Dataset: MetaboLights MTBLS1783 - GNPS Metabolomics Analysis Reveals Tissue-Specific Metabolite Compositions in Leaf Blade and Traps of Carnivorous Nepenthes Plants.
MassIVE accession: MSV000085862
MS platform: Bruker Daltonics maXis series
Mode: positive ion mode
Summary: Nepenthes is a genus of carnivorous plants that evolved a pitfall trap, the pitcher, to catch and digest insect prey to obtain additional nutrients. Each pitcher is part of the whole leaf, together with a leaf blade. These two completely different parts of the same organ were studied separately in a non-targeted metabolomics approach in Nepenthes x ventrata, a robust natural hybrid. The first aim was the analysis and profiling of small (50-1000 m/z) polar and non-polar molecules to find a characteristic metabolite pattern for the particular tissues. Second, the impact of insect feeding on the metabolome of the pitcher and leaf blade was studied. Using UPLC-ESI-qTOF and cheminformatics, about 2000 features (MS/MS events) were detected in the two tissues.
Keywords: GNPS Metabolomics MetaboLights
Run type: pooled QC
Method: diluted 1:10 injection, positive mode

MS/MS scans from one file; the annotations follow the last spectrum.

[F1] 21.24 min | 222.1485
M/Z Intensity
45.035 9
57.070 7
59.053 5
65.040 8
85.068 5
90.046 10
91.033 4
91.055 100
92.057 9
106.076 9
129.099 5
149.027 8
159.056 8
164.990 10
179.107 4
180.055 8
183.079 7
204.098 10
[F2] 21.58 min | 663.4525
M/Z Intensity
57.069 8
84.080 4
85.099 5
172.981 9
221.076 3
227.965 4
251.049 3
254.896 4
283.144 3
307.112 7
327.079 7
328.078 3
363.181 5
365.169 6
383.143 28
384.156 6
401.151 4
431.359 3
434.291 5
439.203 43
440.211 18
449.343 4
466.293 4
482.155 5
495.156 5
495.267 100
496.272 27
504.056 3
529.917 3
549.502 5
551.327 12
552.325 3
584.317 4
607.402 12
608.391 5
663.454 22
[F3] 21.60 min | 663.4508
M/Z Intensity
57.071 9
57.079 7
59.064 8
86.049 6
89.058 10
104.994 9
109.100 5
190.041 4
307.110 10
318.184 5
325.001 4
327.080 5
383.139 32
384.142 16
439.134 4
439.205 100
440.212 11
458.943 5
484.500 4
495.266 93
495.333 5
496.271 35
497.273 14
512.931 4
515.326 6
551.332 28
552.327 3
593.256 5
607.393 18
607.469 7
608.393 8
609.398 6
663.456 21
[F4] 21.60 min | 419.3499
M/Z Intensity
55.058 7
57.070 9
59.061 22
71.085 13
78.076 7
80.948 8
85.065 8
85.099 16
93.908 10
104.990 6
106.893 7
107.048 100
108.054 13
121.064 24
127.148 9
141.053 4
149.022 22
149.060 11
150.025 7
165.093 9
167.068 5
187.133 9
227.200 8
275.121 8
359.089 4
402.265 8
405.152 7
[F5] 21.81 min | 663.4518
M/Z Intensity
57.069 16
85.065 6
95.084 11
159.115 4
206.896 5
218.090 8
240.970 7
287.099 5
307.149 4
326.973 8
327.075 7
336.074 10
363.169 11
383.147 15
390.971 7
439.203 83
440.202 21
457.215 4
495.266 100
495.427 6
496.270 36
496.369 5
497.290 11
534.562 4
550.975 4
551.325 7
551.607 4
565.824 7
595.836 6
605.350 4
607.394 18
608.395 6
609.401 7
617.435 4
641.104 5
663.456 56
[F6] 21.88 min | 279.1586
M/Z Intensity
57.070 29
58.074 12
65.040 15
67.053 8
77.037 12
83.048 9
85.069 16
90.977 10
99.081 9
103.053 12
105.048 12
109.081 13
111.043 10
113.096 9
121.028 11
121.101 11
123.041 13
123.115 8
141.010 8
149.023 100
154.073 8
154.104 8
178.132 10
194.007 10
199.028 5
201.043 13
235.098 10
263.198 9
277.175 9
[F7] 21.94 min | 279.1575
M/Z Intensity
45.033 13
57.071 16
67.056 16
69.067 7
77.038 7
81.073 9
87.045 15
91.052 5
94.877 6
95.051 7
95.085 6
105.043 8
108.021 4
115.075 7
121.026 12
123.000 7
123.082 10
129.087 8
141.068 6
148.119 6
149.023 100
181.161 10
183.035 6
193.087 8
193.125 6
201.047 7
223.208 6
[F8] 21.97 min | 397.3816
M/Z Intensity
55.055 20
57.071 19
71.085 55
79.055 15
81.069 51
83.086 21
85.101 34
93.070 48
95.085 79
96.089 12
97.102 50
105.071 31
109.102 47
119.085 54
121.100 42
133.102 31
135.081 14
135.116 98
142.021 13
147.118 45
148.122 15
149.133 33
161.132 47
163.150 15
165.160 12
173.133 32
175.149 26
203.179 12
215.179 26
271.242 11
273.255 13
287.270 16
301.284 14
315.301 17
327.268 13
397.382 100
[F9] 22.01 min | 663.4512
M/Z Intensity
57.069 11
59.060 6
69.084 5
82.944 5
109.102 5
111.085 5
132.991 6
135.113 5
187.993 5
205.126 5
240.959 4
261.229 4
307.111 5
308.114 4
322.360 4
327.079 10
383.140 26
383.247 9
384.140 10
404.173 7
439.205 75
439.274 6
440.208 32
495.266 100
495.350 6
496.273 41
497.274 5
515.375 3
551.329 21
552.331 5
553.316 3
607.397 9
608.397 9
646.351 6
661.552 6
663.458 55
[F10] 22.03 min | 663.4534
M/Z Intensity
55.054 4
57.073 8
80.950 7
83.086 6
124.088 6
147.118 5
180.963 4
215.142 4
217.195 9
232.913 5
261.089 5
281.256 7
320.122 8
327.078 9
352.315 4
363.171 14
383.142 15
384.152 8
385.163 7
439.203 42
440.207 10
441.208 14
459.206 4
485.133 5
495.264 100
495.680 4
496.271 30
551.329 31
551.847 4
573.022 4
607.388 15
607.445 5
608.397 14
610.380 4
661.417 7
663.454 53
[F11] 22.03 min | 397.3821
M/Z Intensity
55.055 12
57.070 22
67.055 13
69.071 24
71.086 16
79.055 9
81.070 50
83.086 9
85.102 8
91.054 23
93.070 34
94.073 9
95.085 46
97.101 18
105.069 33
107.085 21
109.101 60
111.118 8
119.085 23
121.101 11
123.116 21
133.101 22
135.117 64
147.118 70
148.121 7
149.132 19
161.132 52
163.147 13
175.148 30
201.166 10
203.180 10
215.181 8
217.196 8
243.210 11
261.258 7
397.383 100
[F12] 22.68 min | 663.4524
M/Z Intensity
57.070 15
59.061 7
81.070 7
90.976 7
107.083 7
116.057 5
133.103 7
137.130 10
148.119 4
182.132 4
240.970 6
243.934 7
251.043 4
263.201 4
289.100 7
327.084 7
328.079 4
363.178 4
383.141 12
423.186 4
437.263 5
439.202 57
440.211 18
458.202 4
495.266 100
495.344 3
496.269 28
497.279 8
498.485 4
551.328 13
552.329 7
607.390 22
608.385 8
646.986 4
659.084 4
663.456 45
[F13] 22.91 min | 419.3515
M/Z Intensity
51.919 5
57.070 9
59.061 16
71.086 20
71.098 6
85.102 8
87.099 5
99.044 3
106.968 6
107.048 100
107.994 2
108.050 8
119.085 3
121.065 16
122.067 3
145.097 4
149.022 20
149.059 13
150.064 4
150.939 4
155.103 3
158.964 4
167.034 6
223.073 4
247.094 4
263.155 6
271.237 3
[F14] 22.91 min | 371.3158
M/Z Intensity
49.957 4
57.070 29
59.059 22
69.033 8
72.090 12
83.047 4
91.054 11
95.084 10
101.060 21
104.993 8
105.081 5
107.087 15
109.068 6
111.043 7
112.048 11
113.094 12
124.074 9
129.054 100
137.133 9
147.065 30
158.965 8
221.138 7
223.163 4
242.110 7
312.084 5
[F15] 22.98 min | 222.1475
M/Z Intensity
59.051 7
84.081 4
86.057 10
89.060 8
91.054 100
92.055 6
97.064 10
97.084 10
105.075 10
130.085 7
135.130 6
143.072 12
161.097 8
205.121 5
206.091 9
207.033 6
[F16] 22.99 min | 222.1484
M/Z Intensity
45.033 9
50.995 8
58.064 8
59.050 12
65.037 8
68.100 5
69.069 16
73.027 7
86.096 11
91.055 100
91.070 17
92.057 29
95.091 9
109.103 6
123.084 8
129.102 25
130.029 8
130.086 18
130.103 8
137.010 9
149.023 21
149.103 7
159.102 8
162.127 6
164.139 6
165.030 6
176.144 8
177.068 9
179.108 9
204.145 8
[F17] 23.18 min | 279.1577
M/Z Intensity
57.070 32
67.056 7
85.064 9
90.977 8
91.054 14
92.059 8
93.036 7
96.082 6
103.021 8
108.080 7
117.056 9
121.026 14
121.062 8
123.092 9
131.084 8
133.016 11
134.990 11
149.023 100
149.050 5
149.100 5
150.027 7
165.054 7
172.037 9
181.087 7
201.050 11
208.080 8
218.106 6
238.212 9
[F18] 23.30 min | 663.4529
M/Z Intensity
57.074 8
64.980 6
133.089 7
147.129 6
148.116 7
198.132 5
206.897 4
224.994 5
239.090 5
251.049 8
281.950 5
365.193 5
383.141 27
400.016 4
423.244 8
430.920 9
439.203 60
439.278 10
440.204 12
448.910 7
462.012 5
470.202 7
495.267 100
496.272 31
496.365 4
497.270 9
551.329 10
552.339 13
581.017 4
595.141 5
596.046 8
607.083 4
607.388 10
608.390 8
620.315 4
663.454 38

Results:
F1 (222.1485): Ion formula C13H20NO2+; adduct and structure open.
Fragment ions: m/z 57.070 C4H9+; m/z 90.046 C7H6+•; m/z 91.055 C7H7+; m/z 179.107 C11H15O2+
F2 (663.4525): Tentative: Tris(2,4-di-tert-butylphenyl)phosphate (C42H63O4P, [M+H]+), CC(C)(C)c1ccc(OP(=O)(Oc2ccc(C(C)(C)C)cc2C(C)(C)C)Oc2ccc(C(C)(C)C)cc2C(C)(C)C)c(C(C)(C)C)c1, or a close isomer. (Organic acids and derivatives > Organic phosphoric acids and derivatives).
Fragment ions: m/z 439.203 C26H32O4P+; m/z 440.211 C26H33O4P+•; m/z 495.267 C30H40O4P+; m/z 551.327 C34H48O4P+; m/z 663.454 precursor
F3 (663.4508): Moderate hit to Tris(2,4-di-tert-butylphenyl)phosphate, CC(C)(C)c1cc(C(C)(C)C)ccc1OP(=O)(Oc1ccc(C(C)(C)C)cc1C(C)(C)C)Oc1ccc(C(C)(C)C)cc1C(C)(C)C; C42H63O4P as [M+H]+. The formula is firmer than the structure. Compound class: Organic acids and derivatives > Organic phosphoric acids and derivatives.
Fragment ions: m/z 383.139 C22H24O4P+; m/z 439.205 C26H32O4P+; m/z 440.212 C26H33O4P+•; m/z 495.266 C30H40O4P+; m/z 607.393 C38H56O4P+; m/z 663.456 precursor
F4 (419.3499): Ion C27H47O3+, likely [M+H]+ of C27H46O3; structure open. Class: Fatty Acyls.
Chance of each structure for C27H46O3 [M+H]+: octadecyl 3-(4-hydroxyphenyl)propanoate, CCCCCCCCCCCCCCCCCCOC(=O)CCc1ccc(O)cc1 0.16; not listed 0.84
Fragment ions: m/z 57.070 C4H9+; m/z 71.085 C5H11+; m/z 85.065 C5H9O+; m/z 107.048 C7H7O+; m/z 121.064 C8H9O+; m/z 127.148 C9H19+; m/z 149.060 C9H9O2+; m/z 187.133 C10H19O3+; m/z 227.200 C14H27O2+
F5 (663.4518): Ion C42H64O4P+, likely [M+H]+ of C42H63O4P; structure open. Class: Organic phosphoric acids and derivatives.
Chance of each structure for C42H63O4P [M+H]+: Tris(2,4-di-tert-butylphenyl)phosphate, CC(C)(C)c1ccc(OP(=O)(Oc2ccc(C(C)(C)C)cc2C(C)(C)C)Oc2ccc(C(C)(C)C)cc2C(C)(C)C)c(C(C)(C)C)c1 0.32; tris(2,6-ditert-butylphenyl) phosphate, CC(C)(C)c1cccc(C(C)(C)C)c1OP(=O)(Oc1c(C(C)(C)C)cccc1C(C)(C)C)Oc1c(C(C)(C)C)cccc1C(C)(C)C 0.08; tris(2,3-ditert-butylphenyl) phosphate, CC(C)(C)c1cccc(OP(=O)(Oc2cccc(C(C)(C)C)c2C(C)(C)C)Oc2cccc(C(C)(C)C)c2C(C)(C)C)c1C(C)(C)C 0.06; tris(2,5-ditert-butylphenyl) phosphate, CC(C)(C)c1ccc(C(C)(C)C)c(OP(=O)(Oc2cc(C(C)(C)C)ccc2C(C)(C)C)Oc2cc(C(C)(C)C)ccc2C(C)(C)C)c1 0.05; not listed 0.49
Fragment ions: m/z 57.069 C4H9+; m/z 85.065 C5H9O+; m/z 439.203 C26H32O4P+; m/z 495.266 C30H40O4P+; m/z 551.325 C34H48O4P+; m/z 607.394 C38H56O4P+; m/z 663.456 precursor
F6 (279.1586): Ion C16H23O4+, likely [M+H]+ of C16H22O4; structure open. Class: Benzene and substituted derivatives.
Chance of each structure for C16H22O4 [M+H]+: Dibutyl phthalate, CCCCOC(=O)c1ccccc1C(=O)OCCCC 0.17; Butyl isobutyl phthalate, CCCCOC(=O)c1ccccc1C(=O)OCC(C)C 0.05; Diisobutyl phthalate, CC(C)COC(=O)c1ccccc1C(=O)OCC(C)C 0.04; Octyl hydrogen phthalate, CCCCCCCCOC(=O)c1ccccc1C(=O)O 0.03; not listed 0.71
Fragment ions: m/z 57.070 C4H9+; m/z 65.040 C5H5+; m/z 83.048 C5H7O+; m/z 99.081 C6H11O+; m/z 111.043 C6H7O2+; m/z 113.096 C7H13O+; m/z 121.028 C7H5O2+; m/z 121.101 C9H13+; m/z 149.023 C8H5O3+
F7 (279.1575): Ion C16H23O4+, likely [M+H]+ of C16H22O4; structure open. Class: Benzene and substituted derivatives.
Chance of each structure for C16H22O4 [M+H]+: Dibutyl phthalate, CCCCOC(=O)c1ccccc1C(=O)OCCCC 0.26; Diisobutyl phthalate, CC(C)COC(=O)c1ccccc1C(=O)OCC(C)C 0.05; not listed 0.69
Fragment ions: m/z 45.033 C2H5O+; m/z 57.071 C4H9+; m/z 77.038 C6H5+; m/z 87.045 C4H7O2+; m/z 95.085 C7H11+; m/z 115.075 C6H11O2+; m/z 149.023 C8H5O3+; m/z 193.087 C11H13O3+
F8 (397.3816): Ion formula C29H49+; adduct and structure open. Class: Steroids and steroid derivatives.
Chance of each structure: CCC(CCC(C)C1CCC2C3C=CC4=CCCCC4(C)C3CCC12C)C(C)C as [M+H]+ 0.07; CC(C)C(C)CCC(C)C1CCC2C1(C)CCC1C3(C)CCC(O)CC3=CCC12C as [M+H-H2O]+ 0.06; CCCC(CCC(C)C1CCC2C1CCC1C2CC=C2CC(O)CCC21C)C(C)C as [M+H-H2O]+ 0.05; CC(C)C(C)CCC(C)C1CCC2C3=CCC4C(C)C(O)CCC4(C)C3CCC21C as [M+H-H2O]+ 0.04; not listed 0.78
Fragment ions: m/z 55.055 C4H7+; m/z 57.071 C4H9+; m/z 71.085 C5H11+; m/z 79.055 C6H7+; m/z 81.069 C6H9+; m/z 83.086 C6H11+; m/z 85.101 C6H13+; m/z 93.070 C7H9+; m/z 95.085 C7H11+; m/z 109.102 C8H13+; m/z 119.085 C9H11+; m/z 121.100 C9H13+; m/z 133.102 C10H13+; m/z 135.116 C10H15+; m/z 149.133 C11H17+; m/z 161.132 C12H17+; m/z 173.133 C13H17+; m/z 175.149 C13H19+; m/z 203.179 C15H23+; m/z 215.179 C16H23+; m/z 271.242 C20H31+; m/z 397.382 precursor
F9 (663.4512): Formula C42H63O4P, ion [M+H]+. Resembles Tris(2,4-di-tert-butylphenyl)phosphate (CC(C)(C)c1ccc(OP(=O)(Oc2ccc(C(C)(C)C)cc2C(C)(C)C)Oc2ccc(C(C)(C)C)cc2C(C)(C)C)c(C(C)(C)C)c1) but not peak for peak; possibly an isomer. Belongs to Organic acids and derivatives > Organic phosphoric acids and derivatives.
Fragment ions: m/z 383.140 C22H24O4P+; m/z 439.205 C26H32O4P+; m/z 495.266 C30H40O4P+; m/z 496.273 C30H41O4P+•; m/z 551.329 C34H48O4P+; m/z 663.458 precursor
F10 (663.4534): Formula C42H63O4P, ion [M+H]+. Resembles Tris(2,4-di-tert-butylphenyl)phosphate (CC(C)(C)c1ccc(OP(=O)(Oc2ccc(C(C)(C)C)cc2C(C)(C)C)Oc2ccc(C(C)(C)C)cc2C(C)(C)C)c(C(C)(C)C)c1) but not peak for peak; possibly an isomer. (Organic acids and derivatives / Organic phosphoric acids and derivatives).
Fragment ions: m/z 327.078 C18H16O4P+; m/z 383.142 C22H24O4P+; m/z 439.203 C26H32O4P+; m/z 495.264 C30H40O4P+; m/z 496.271 C30H41O4P+•; m/z 551.329 C34H48O4P+; m/z 607.388 C38H56O4P+; m/z 608.397 C38H57O4P+•; m/z 663.454 precursor
F11 (397.3821): Ion formula C29H49+; adduct and structure open. Class: Steroids and steroid derivatives.
Chance of each structure for C29H52O2 [M+H-2H2O]+: CCC(CCC(C)C1CCC2C3CCC4CC(O)CCC4(C)C3CC(O)C12C)C(C)C 0.06; Stigmastane-3,6-diol, CCC(CCC(C)C1CCC2C3CC(O)C4CC(O)CCC4(C)C3CCC12C)C(C)C 0.05; not listed 0.89
Fragment ions: m/z 55.055 C4H7+; m/z 57.070 C4H9+; m/z 69.071 C5H9+; m/z 71.086 C5H11+; m/z 81.070 C6H9+; m/z 83.086 C6H11+; m/z 91.054 C7H7+; m/z 93.070 C7H9+; m/z 95.085 C7H11+; m/z 97.101 C7H13+; m/z 105.069 C8H9+; m/z 107.085 C8H11+; m/z 109.101 C8H13+; m/z 119.085 C9H11+; m/z 121.101 C9H13+; m/z 123.116 C9H15+; m/z 133.101 C10H13+; m/z 135.117 C10H15+; m/z 147.118 C11H15+; m/z 149.132 C11H17+; m/z 161.132 C12H17+; m/z 163.147 C12H19+; m/z 175.148 C13H19+; m/z 203.180 C15H23+; m/z 217.196 C16H25+; m/z 243.210 C18H27+; m/z 261.258 C19H33+; m/z 397.383 precursor
F12 (663.4524): Formula C42H63O4P, ion [M+H]+. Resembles Tris(2,4-di-tert-butylphenyl)phosphate (CC(C)(C)c1ccc(OP(=O)(Oc2ccc(C(C)(C)C)cc2C(C)(C)C)Oc2ccc(C(C)(C)C)cc2C(C)(C)C)c(C(C)(C)C)c1) but not peak for peak; possibly an isomer. Class: Organic acids and derivatives > Organic phosphoric acids and derivatives.
Fragment ions: m/z 383.141 C22H24O4P+; m/z 439.202 C26H32O4P+; m/z 440.211 C26H33O4P+•; m/z 495.266 C30H40O4P+; m/z 497.279 C30H42O4P+; m/z 551.328 C34H48O4P+; m/z 607.390 C38H56O4P+; m/z 663.456 precursor
F13 (419.3515): Ion C27H47O3+, likely [M+H]+ of C27H46O3; structure open.
Chance of each structure for C27H46O3 [M+H]+: octadecyl 3-(4-hydroxyphenyl)propanoate, CCCCCCCCCCCCCCCCCCOC(=O)CCc1ccc(O)cc1 0.54; 3-(4-octadecoxyphenyl)propanoic acid, CCCCCCCCCCCCCCCCCCOc1ccc(CCC(=O)O)cc1 0.05; not listed 0.41
Fragment ions: m/z 57.070 C4H9+; m/z 71.086 C5H11+; m/z 85.102 C6H13+; m/z 107.048 C7H7O+; m/z 121.065 C8H9O+; m/z 149.059 C9H9O2+
F14 (371.3158): Ion formula C22H43O4+; adduct and structure open.
Fragment ions: m/z 57.070 C4H9+; m/z 69.033 C4H5O+; m/z 91.054 C7H7+; m/z 95.084 C7H11+; m/z 101.060 C5H9O2+; m/z 111.043 C6H7O2+; m/z 129.054 C6H9O3+; m/z 137.133 C10H17+; m/z 147.065 C6H11O4+
F15 (222.1475): Ion formula C13H20NO2+; adduct and structure open. Class: Benzene and substituted derivatives.
Fragment ions: m/z 84.081 C5H10N+; m/z 91.054 C7H7+; m/z 97.064 C6H9O+; m/z 143.072 C10H9N+•; m/z 161.097 C11H13O+; m/z 205.121 C13H17O2+
F16 (222.1484): Ion formula C13H20NO2+; adduct and structure open.
Fragment ions: m/z 45.033 C2H5O+; m/z 69.069 C5H9+; m/z 86.096 C5H12N+; m/z 91.055 C7H7+; m/z 130.086 C6H12NO2+; m/z 162.127 C11H16N+; m/z 176.144 C12H18N+
F17 (279.1577): Ion C16H23O4+, likely [M+H]+ of C16H22O4; structure open. Class: Benzene and substituted derivatives.
Chance of each structure for C16H22O4 [M+H]+: Dibutyl phthalate, CCCCOC(=O)c1ccccc1C(=O)OCCCC 0.15; O=C1CCC2(CC1)OOC1(O2)C2CC3CC(C2)CC1C3 0.13; Diisobutyl phthalate, CC(C)COC(=O)c1ccccc1C(=O)OCC(C)C 0.10; Butyl isobutyl phthalate, CCCCOC(=O)c1ccccc1C(=O)OCC(C)C 0.05; not listed 0.57
Fragment ions: m/z 57.070 C4H9+; m/z 85.064 C5H9O+; m/z 91.054 C7H7+; m/z 149.023 C8H5O3+; m/z 165.054 C9H9O3+; m/z 181.087 C10H13O3+
F18 (663.4529): Ion C42H64O4P+, likely [M+H]+ of C42H63O4P; structure open. Class: Organic phosphoric acids and derivatives.
Chance of each structure for C42H63O4P [M+H]+: Tris(2,4-di-tert-butylphenyl)phosphate, CC(C)(C)c1ccc(OP(=O)(Oc2ccc(C(C)(C)C)cc2C(C)(C)C)Oc2ccc(C(C)(C)C)cc2C(C)(C)C)c(C(C)(C)C)c1 0.35; tris(2,6-ditert-butylphenyl) phosphate, CC(C)(C)c1cccc(C(C)(C)C)c1OP(=O)(Oc1c(C(C)(C)C)cccc1C(C)(C)C)Oc1c(C(C)(C)C)cccc1C(C)(C)C 0.06; tris(2,3-ditert-butylphenyl) phosphate, CC(C)(C)c1cccc(OP(=O)(Oc2cccc(C(C)(C)C)c2C(C)(C)C)Oc2cccc(C(C)(C)C)c2C(C)(C)C)c1C(C)(C)C 0.06; tris(2,5-ditert-butylphenyl) phosphate, CC(C)(C)c1ccc(C(C)(C)C)c(OP(=O)(Oc2cc(C(C)(C)C)ccc2C(C)(C)C)Oc2cc(C(C)(C)C)ccc2C(C)(C)C)c1 0.05; not listed 0.48
Fragment ions: m/z 383.141 C22H24O4P+; m/z 439.203 C26H32O4P+; m/z 495.267 C30H40O4P+; m/z 551.329 C34H48O4P+; m/z 552.339 C34H49O4P+•; m/z 607.388 C38H56O4P+; m/z 663.454 precursor
